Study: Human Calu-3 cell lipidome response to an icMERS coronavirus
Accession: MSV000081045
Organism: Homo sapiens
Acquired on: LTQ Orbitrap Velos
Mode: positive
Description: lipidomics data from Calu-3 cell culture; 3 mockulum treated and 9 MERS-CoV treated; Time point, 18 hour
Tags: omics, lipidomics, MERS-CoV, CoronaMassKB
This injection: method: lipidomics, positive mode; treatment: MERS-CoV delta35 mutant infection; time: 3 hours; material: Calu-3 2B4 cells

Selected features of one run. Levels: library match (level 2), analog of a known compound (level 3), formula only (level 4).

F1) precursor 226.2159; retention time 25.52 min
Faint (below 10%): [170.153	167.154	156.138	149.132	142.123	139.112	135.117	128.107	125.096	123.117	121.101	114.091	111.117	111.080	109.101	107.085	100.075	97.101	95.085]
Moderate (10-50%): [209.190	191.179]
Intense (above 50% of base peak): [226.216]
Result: Ion formula C14H28NO+; adduct and structure open. Class: Fatty Acyls. Estimated probability 0.92.
Assigned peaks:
  95.085: C7H11+
  97.101: C7H13+
  100.075: C5H10NO+
  107.085: C8H11+
  109.101: C8H13+
  111.080: C7H11O+
  111.117: C8H15+
  114.091: C6H12NO+
  121.101: C9H13+
  123.117: C9H15+
  125.096: C8H13O+
  128.107: C7H14NO+ (loss of C7H14)
  139.112: C9H15O+ (loss of C5H13N)
  142.123: C8H16NO+ (loss of C6H12)
  149.132: C11H17+ (loss of C3H11NO)
  156.138: C9H18NO+ (loss of C5H10)
  170.153: C10H20NO+ (loss of C4H8)
  191.179: C14H23+ (loss of H2O + NH3)
  209.190: C14H25O+ (loss of NH3)
  226.216: precursor

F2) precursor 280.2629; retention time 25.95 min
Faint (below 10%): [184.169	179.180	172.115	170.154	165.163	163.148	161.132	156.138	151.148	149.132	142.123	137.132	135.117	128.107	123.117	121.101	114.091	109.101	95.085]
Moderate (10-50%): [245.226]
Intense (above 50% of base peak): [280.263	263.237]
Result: Ion formula C18H34NO+; adduct and structure open. Estimated probability 1.00.
Assigned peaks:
  95.085: C7H11+
  109.101: C8H13+
  114.091: C6H12NO+
  121.101: C9H13+
  123.117: C9H15+
  128.107: C7H14NO+
  135.117: C10H15+
  137.132: C10H17+
  142.123: C8H16NO+
  149.132: C11H17+
  151.148: C11H19+
  156.138: C9H18NO+
  163.148: C12H19+
  165.163: C12H21+
  170.154: C10H20NO+
  179.180: C13H23+
  184.169: C11H22NO+ (loss of C7H12)
  245.226: C18H29+ (loss of H2O + NH3)
  263.237: C18H31O+ (loss of NH3)
  280.263: precursor

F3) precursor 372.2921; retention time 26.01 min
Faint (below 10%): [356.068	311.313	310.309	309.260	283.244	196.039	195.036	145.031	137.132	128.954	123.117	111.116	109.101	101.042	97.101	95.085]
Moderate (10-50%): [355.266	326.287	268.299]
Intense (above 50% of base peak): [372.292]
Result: Likely formula C21H41NO2S ([M+H]+, ion C21H42NO2S+). Class: Carboxylic acids and derivatives. Estimated probability 0.98.
Assigned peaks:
  95.085: C7H11+
  97.101: C7H13+
  101.042: C5H9S+
  109.101: C8H13+
  111.116: C8H15+
  123.117: C9H15+
  145.031: C6H9O2S+
  268.299: C18H38N+
  283.244: C18H35S+ (loss of C3H7NO2)
  309.260: C20H37S+ (loss of CH5NO2)
  326.287: C20H40NS+ (loss of CH2O2)
  355.266: C21H39O2S+ (loss of NH3)
  372.292: precursor
Structure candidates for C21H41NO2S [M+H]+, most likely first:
  CCCCCCCCCCCCCCCCCC1NC(C(=O)O)CS1 (in silico) (0.22)
  none of these (0.78)

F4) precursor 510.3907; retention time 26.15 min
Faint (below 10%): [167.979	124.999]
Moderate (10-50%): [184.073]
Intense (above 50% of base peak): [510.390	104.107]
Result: LPC O-18:0, C26H56NO6P, [M+H]+ (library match). The spectrum gives chain length, not branching or attachment site.
Assigned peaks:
  104.107: C5H14NO+
  124.999: C2H6O4P+
  184.073: C5H15NO4P+
  510.390: precursor

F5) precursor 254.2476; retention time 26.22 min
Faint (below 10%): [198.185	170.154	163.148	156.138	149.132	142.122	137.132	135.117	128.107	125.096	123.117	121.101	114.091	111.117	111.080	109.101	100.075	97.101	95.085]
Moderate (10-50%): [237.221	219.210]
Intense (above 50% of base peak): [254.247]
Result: Likely formula C16H31NO ([M+H]+, ion C16H32NO+). Class: Fatty Acyls. Estimated probability 0.91.
Assigned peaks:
  95.085: C7H11+
  97.101: C7H13+
  100.075: C5H10NO+
  109.101: C8H13+
  111.080: C7H11O+
  111.117: C8H15+
  114.091: C6H12NO+
  121.101: C9H13+
  123.117: C9H15+
  125.096: C8H13O+
  128.107: C7H14NO+
  135.117: C10H15+
  137.132: C10H17+
  142.122: C8H16NO+
  156.138: C9H18NO+ (loss of C7H14)
  170.154: C10H20NO+ (loss of C6H12)
  198.185: C12H24NO+ (loss of C4H8)
  219.210: C16H27+ (loss of H2O + NH3)
  237.221: C16H29O+ (loss of NH3)
  254.247: precursor

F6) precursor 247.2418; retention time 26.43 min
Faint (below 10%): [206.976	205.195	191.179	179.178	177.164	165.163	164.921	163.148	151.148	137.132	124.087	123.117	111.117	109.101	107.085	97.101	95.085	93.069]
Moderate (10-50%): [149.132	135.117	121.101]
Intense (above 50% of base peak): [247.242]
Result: Ion formula C18H31+; adduct and structure open. Estimated probability 1.00.
Assigned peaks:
  93.069: C7H9+
  95.085: C7H11+
  97.101: C7H13+
  107.085: C8H11+
  109.101: C8H13+
  111.117: C8H15+
  121.101: C9H13+
  123.117: C9H15+
  135.117: C10H15+
  137.132: C10H17+
  149.132: C11H17+ (loss of C7H14)
  151.148: C11H19+ (loss of C7H12)
  163.148: C12H19+ (loss of C6H12)
  165.163: C12H21+ (loss of C6H10)
  177.164: C13H21+ (loss of C5H10)
  179.178: C13H23+ (loss of C5H8)
  191.179: C14H23+ (loss of C4H8)
  205.195: C15H25+ (loss of C3H6)
  247.242: precursor

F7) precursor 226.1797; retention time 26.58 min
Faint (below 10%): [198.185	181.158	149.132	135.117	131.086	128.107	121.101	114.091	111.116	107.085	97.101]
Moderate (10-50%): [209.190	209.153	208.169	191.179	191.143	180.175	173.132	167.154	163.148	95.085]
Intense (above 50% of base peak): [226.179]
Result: Ion formula C13H24NO2+; adduct and structure open. Estimated probability 0.99.
Assigned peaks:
  95.085: C7H11+
  97.101: C7H13+
  107.085: C8H11+
  111.116: C8H15+
  114.091: C6H12NO+
  121.101: C9H13+
  128.107: C7H14NO+ (loss of C6H10O)
  131.086: C10H11+ (loss of C3H13NO2)
  135.117: C10H15+ (loss of C3H9NO2)
  149.132: C11H17+ (loss of C2H7NO2)
  163.148: C12H19+ (loss of CH5NO2)
  173.132: C13H17+ (loss of 2 H2O + NH3)
  180.175: C12H22N+ (loss of CH2O2)
  181.158: C12H21O+ (loss of CH3NO)
  191.143: C13H19O+ (loss of H2O + NH3)
  198.185: C12H24NO+ (loss of CO)
  208.169: C13H22NO+ (loss of H2O)
  209.153: C13H21O2+ (loss of NH3)
  226.179: precursor

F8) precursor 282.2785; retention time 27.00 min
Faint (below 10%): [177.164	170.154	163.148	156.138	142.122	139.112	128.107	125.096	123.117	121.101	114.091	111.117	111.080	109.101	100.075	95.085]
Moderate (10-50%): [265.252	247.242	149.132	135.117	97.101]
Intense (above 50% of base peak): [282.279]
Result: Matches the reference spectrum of FA 18:1 amide: C18H35NO, ion [M+H]+.
Assigned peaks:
  95.085: C7H11+
  97.101: C7H13+
  100.075: C5H10NO+
  109.101: C8H13+
  111.080: C7H11O+
  111.117: C8H15+
  114.091: C6H12NO+
  121.101: C9H13+
  123.117: C9H15+
  125.096: C8H13O+
  128.107: C7H14NO+
  135.117: C10H15+
  139.112: C9H15O+
  142.122: C8H16NO+
  149.132: C11H17+
  156.138: C9H18NO+
  170.154: C10H20NO+
  247.242: C18H31+ (loss of H2O + NH3)
  265.252: C18H33O+ (loss of NH3)
  282.279: precursor

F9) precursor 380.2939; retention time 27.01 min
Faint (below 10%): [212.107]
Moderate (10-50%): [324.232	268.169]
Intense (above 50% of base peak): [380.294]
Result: Likely formula C26H37NO ([M+H]+, ion C26H38NO+). Estimated probability 0.92.
Assigned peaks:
  212.107: C14H14NO+
  268.169: C18H22NO+
  324.232: C22H30NO+ (loss of C4H8)
  380.294: precursor
Structure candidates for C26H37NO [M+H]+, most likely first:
  2-phenyl-N-(2,4,6-tritert-butylphenyl)acetamide, CC(C)(C)c1cc(C(C)(C)C)c(NC(=O)Cc2ccccc2)c(C(C)(C)C)c1 (0.22)
  Cc1ccc(C(=O)Nc2c(C(C)(C)C)cc(C(C)(C)C)cc2C(C)(C)C)cc1 (in silico) (0.04)
  none of these (0.74)

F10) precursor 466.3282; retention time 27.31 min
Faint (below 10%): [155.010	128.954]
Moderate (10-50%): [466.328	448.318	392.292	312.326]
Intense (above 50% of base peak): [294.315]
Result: Likely formula C23H48NO6P ([M+H]+, ion C23H49NO6P+). Estimated probability 0.98.
Assigned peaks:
  155.010: C3H8O5P+
  294.315: C20H40N+
  312.326: C20H42NO+
  392.292: C20H43NO4P+ (loss of C3H6O2)
  448.318: C23H47NO5P+ (loss of H2O)
  466.328: precursor

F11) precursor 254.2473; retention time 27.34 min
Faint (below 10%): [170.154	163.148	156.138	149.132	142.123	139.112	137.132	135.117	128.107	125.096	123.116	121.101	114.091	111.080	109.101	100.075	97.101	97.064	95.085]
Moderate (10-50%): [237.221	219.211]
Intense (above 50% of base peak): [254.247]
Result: Likely formula C16H31NO ([M+H]+, ion C16H32NO+). Estimated probability 0.91.
Assigned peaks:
  95.085: C7H11+
  97.064: C6H9O+
  97.101: C7H13+
  100.075: C5H10NO+
  109.101: C8H13+
  111.080: C7H11O+
  114.091: C6H12NO+
  121.101: C9H13+
  123.116: C9H15+
  125.096: C8H13O+
  128.107: C7H14NO+
  135.117: C10H15+
  137.132: C10H17+
  139.112: C9H15O+
  142.123: C8H16NO+
  156.138: C9H18NO+ (loss of C7H14)
  170.154: C10H20NO+ (loss of C6H12)
  219.211: C16H27+ (loss of H2O + NH3)
  237.221: C16H29O+ (loss of NH3)
  254.247: precursor

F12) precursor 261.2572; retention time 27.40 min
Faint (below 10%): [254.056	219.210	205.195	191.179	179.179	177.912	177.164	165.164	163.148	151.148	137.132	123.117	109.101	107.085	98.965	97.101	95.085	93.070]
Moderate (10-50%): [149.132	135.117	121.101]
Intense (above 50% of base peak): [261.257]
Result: Ion formula C19H33+; adduct and structure open. Estimated probability 1.00.
Assigned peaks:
  93.070: C7H9+
  95.085: C7H11+
  97.101: C7H13+
  107.085: C8H11+
  109.101: C8H13+
  121.101: C9H13+
  123.117: C9H15+
  135.117: C10H15+
  137.132: C10H17+
  149.132: C11H17+
  151.148: C11H19+
  163.148: C12H19+ (loss of C7H14)
  165.164: C12H21+ (loss of C7H12)
  177.164: C13H21+ (loss of C6H12)
  179.179: C13H23+ (loss of C6H10)
  191.179: C14H23+ (loss of C5H10)
  205.195: C15H25+ (loss of C4H8)
  219.210: C16H27+ (loss of C3H6)
  261.257: precursor

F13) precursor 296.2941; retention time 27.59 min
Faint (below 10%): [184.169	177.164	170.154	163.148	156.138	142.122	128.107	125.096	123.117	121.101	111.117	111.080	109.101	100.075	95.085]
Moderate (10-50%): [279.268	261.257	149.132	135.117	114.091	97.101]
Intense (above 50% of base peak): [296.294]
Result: Ion formula C19H38NO+; adduct and structure open. Estimated probability 0.99.
Assigned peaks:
  95.085: C7H11+
  97.101: C7H13+
  100.075: C5H10NO+
  109.101: C8H13+
  111.080: C7H11O+
  111.117: C8H15+
  114.091: C6H12NO+
  121.101: C9H13+
  123.117: C9H15+
  125.096: C8H13O+
  128.107: C7H14NO+
  135.117: C10H15+
  142.122: C8H16NO+
  149.132: C11H17+
  156.138: C9H18NO+
  170.154: C10H20NO+
  184.169: C11H22NO+
  261.257: C19H33+ (loss of H2O + NH3)
  279.268: C19H35O+ (loss of NH3)
  296.294: precursor

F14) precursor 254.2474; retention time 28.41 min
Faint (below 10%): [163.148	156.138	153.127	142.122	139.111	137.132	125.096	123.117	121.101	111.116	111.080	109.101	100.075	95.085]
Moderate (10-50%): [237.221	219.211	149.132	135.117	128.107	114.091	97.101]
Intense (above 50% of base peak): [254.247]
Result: Likely formula C16H31NO ([M+H]+, ion C16H32NO+). Estimated probability 0.91.
Assigned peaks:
  95.085: C7H11+
  97.101: C7H13+
  100.075: C5H10NO+
  109.101: C8H13+
  111.080: C7H11O+
  111.116: C8H15+
  114.091: C6H12NO+
  121.101: C9H13+
  123.117: C9H15+
  125.096: C8H13O+
  128.107: C7H14NO+
  135.117: C10H15+
  137.132: C10H17+
  139.111: C9H15O+
  142.122: C8H16NO+
  153.127: C10H17O+
  156.138: C9H18NO+ (loss of C7H14)
  219.211: C16H27+ (loss of H2O + NH3)
  237.221: C16H29O+ (loss of NH3)
  254.247: precursor

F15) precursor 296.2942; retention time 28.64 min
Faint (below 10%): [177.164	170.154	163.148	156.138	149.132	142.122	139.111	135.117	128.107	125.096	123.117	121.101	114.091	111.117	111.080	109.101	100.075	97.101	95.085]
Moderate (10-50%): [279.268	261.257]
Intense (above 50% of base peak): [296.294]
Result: Ion formula C19H38NO+; adduct and structure open. Estimated probability 1.00.
Assigned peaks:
  95.085: C7H11+
  97.101: C7H13+
  100.075: C5H10NO+
  109.101: C8H13+
  111.080: C7H11O+
  111.117: C8H15+
  114.091: C6H12NO+
  121.101: C9H13+
  123.117: C9H15+
  125.096: C8H13O+
  128.107: C7H14NO+
  135.117: C10H15+
  139.111: C9H15O+
  142.122: C8H16NO+
  149.132: C11H17+
  156.138: C9H18NO+
  170.154: C10H20NO+
  261.257: C19H33+ (loss of H2O + NH3)
  279.268: C19H35O+ (loss of NH3)
  296.294: precursor

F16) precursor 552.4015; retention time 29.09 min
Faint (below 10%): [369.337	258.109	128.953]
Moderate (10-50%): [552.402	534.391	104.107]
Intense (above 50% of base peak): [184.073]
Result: Lipid: LPC 20:0 (C28H58NO7P, [M+H]+).
Assigned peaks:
  104.107: C5H14NO+
  184.073: C5H15NO4P+
  534.391: C28H57NO6P+ (loss of H2O)
  552.402: precursor

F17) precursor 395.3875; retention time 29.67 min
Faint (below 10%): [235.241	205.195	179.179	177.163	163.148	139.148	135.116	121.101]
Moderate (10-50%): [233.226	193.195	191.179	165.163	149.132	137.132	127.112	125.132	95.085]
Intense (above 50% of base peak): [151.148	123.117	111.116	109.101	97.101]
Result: Likely formula C26H50O2 ([M+H]+, ion C26H51O2+). Estimated probability 0.80.
Assigned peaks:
  95.085: C7H11+
  97.101: C7H13+
  109.101: C8H13+
  111.116: C8H15+
  121.101: C9H13+
  123.117: C9H15+
  125.132: C9H17+
  127.112: C8H15O+
  135.116: C10H15+
  137.132: C10H17+
  139.148: C10H19+
  149.132: C11H17+
  151.148: C11H19+
  163.148: C12H19+
  165.163: C12H21+
  177.163: C13H21+
  179.179: C13H23+
  191.179: C14H23+
  193.195: C14H25+
  205.195: C15H25+
  235.241: C17H31+

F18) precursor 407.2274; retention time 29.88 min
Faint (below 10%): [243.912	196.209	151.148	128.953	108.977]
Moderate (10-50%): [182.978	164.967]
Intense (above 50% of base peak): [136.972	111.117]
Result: Likely formula C20H38O4S2 ([M+H]+, ion C20H39O4S2+). Estimated probability 0.97.
Assigned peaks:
  108.977: C2H5OS2+
  111.117: C8H15+
  136.972: C3H5O2S2+
  164.967: C4H5O3S2+
  182.978: C4H7O4S2+
Structure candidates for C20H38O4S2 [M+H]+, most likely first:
  CCCCC(CC)COC(=O)CSSCC(=O)OCC(CC)CCCC (0.26)
  CC(C)CCCCCOC(=O)CSSCC(=O)OCCCCCC(C)C (0.12)
  octyl 2-[(2-octoxy-2-oxoethyl)disulfanyl]acetate, CCCCCCCCOC(=O)CSSCC(=O)OCCCCCCCC (0.06)
  none of these (0.56)

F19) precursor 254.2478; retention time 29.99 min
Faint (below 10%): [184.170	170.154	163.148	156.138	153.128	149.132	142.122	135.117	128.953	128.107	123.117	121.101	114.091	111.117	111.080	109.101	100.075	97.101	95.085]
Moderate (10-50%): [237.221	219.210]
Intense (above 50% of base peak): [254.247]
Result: Likely formula C16H31NO ([M+H]+, ion C16H32NO+). Estimated probability 0.91.
Assigned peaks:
  95.085: C7H11+
  97.101: C7H13+
  100.075: C5H10NO+
  109.101: C8H13+
  111.080: C7H11O+
  111.117: C8H15+
  114.091: C6H12NO+
  121.101: C9H13+
  123.117: C9H15+
  128.107: C7H14NO+
  135.117: C10H15+
  142.122: C8H16NO+
  153.128: C10H17O+
  156.138: C9H18NO+ (loss of C7H14)
  170.154: C10H20NO+ (loss of C6H12)
  184.170: C11H22NO+ (loss of C5H10)
  219.210: C16H27+ (loss of H2O + NH3)
  237.221: C16H29O+ (loss of NH3)
  254.247: precursor

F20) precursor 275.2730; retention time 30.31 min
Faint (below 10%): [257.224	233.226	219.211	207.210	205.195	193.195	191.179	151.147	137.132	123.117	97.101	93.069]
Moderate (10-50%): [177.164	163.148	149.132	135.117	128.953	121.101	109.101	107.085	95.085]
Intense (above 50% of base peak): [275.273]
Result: Ion formula C20H35+; adduct and structure open. Estimated probability 1.00.
Assigned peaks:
  93.069: C7H9+
  95.085: C7H11+
  97.101: C7H13+
  107.085: C8H11+
  109.101: C8H13+
  121.101: C9H13+
  123.117: C9H15+
  135.117: C10H15+
  137.132: C10H17+
  149.132: C11H17+
  151.147: C11H19+
  163.148: C12H19+
  177.164: C13H21+ (loss of C7H14)
  191.179: C14H23+ (loss of C6H12)
  193.195: C14H25+ (loss of C6H10)
  205.195: C15H25+ (loss of C5H10)
  207.210: C15H27+ (loss of C5H8)
  219.211: C16H27+ (loss of C4H8)
  233.226: C17H29+ (loss of C3H6)
  275.273: precursor

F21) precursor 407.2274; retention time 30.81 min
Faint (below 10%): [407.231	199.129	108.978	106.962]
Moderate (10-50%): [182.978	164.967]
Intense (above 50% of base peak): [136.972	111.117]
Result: Likely formula C20H38O4S2 ([M+H]+, ion C20H39O4S2+). Estimated probability 0.97.
Assigned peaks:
  108.978: C2H5OS2+
  111.117: C8H15+
  136.972: C3H5O2S2+
  164.967: C4H5O3S2+
  182.978: C4H7O4S2+
  407.231: precursor
Structure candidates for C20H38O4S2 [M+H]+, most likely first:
  CCCCC(CC)COC(=O)CSSCC(=O)OCC(CC)CCCC (0.26)
  CC(C)CCCCCOC(=O)CSSCC(=O)OCCCCCC(C)C (0.12)
  octyl 2-[(2-octoxy-2-oxoethyl)disulfanyl]acetate, CCCCCCCCOC(=O)CSSCC(=O)OCCCCCCCC (0.06)
  none of these (0.56)

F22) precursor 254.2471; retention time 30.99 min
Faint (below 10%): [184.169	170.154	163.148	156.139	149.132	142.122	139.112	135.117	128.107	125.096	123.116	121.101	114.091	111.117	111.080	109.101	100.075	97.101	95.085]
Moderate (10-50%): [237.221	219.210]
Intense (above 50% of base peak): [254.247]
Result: Likely formula C16H31NO ([M+H]+, ion C16H32NO+). Estimated probability 0.91.
Assigned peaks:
  95.085: C7H11+
  97.101: C7H13+
  100.075: C5H10NO+
  109.101: C8H13+
  111.080: C7H11O+
  111.117: C8H15+
  114.091: C6H12NO+
  121.101: C9H13+
  123.116: C9H15+
  125.096: C8H13O+
  128.107: C7H14NO+
  135.117: C10H15+
  139.112: C9H15O+
  142.122: C8H16NO+
  156.139: C9H18NO+ (loss of C7H14)
  170.154: C10H20NO+ (loss of C6H12)
  184.169: C11H22NO+ (loss of C5H10)
  219.210: C16H27+ (loss of H2O + NH3)
  237.221: C16H29O+ (loss of NH3)
  254.247: precursor

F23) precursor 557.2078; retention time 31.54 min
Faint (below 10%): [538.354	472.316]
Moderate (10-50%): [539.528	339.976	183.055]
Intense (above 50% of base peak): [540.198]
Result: No confident match or formula.

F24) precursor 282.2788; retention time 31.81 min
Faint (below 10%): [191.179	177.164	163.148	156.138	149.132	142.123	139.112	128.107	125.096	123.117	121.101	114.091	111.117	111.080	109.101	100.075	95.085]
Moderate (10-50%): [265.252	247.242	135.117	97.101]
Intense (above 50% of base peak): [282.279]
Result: [M+H]+ of FA 18:1 amide, C18H35NO; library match, given at the level the spectrum supports.
Assigned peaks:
  95.085: C7H11+
  97.101: C7H13+
  100.075: C5H10NO+
  109.101: C8H13+
  111.080: C7H11O+
  111.117: C8H15+
  114.091: C6H12NO+
  121.101: C9H13+
  123.117: C9H15+
  125.096: C8H13O+
  128.107: C7H14NO+
  135.117: C10H15+
  139.112: C9H15O+
  142.123: C8H16NO+
  149.132: C11H17+
  156.138: C9H18NO+
  247.242: C18H31+ (loss of H2O + NH3)
  265.252: C18H33O+ (loss of NH3)
  282.279: precursor

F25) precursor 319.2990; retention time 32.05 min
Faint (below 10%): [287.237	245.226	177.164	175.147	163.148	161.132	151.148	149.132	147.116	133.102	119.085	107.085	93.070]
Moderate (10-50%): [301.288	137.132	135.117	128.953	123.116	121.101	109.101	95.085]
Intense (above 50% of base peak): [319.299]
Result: Ion formula C22H39O+; adduct and structure open. Estimated probability 1.00.
Assigned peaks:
  93.070: C7H9+
  95.085: C7H11+
  107.085: C8H11+
  109.101: C8H13+
  119.085: C9H11+
  121.101: C9H13+
  123.116: C9H15+
  133.102: C10H13+
  135.117: C10H15+
  137.132: C10H17+
  147.116: C11H15+
  149.132: C11H17+
  151.148: C11H19+
  161.132: C12H17+
  163.148: C12H19+
  175.147: C13H19+
  177.164: C13H21+
  245.226: C18H29+ (loss of C4H10O)
  301.288: C22H37+ (loss of H2O)
  319.299: precursor
